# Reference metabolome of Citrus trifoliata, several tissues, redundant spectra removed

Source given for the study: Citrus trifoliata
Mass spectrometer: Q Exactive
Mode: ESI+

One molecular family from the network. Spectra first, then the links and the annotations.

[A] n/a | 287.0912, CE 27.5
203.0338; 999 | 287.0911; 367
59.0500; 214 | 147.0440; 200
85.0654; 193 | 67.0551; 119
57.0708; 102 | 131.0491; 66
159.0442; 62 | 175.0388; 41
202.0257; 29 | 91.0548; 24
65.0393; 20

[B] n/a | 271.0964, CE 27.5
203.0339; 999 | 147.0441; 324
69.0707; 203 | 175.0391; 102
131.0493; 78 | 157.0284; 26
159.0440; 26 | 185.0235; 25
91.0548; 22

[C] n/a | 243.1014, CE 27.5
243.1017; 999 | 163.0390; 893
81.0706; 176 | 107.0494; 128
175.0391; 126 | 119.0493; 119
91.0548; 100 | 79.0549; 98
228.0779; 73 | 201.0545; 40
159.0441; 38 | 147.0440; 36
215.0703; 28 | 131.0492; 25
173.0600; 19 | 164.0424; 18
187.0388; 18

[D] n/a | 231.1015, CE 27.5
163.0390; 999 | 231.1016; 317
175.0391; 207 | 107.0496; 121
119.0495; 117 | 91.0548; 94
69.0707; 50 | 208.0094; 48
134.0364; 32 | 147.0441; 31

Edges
B - D: 39.9949 (+C2O)
A - B: 15.9948 (+O)
C - D: 11.9999 (+C)

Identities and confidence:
B: Level 2: Imperatorin | C16H14O4 | [M+H]+ | CC(C)=CCOc1c2occc2cc2ccc(=O)oc12 Could also be isoimperatorin (CC(C)=CCOc1c2ccoc2cc2oc(=O)ccc12). Compound class: Phenylpropanoids and polyketides / Coumarins and derivatives.
D: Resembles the [M+H]+ spectrum of 6-methoxy-7-(3-methylbut-2-enoxy)chromen-2-one (COc1cc2ccc(=O)oc2cc1OCC=C(C)C, m/z 261.1121); the precursor differs by -CH2O. Likely C14H14O3, observed as [M+H]+. Treat the relationship as a lead only.
A: Ion C16H15O5+, likely [M+H]+ of C16H14O5; structure open. Class: Coumarins and derivatives.
C: Ion C15H15O3+, likely [M+H]+ of C15H14O3; structure open. Class: Coumarins and derivatives.
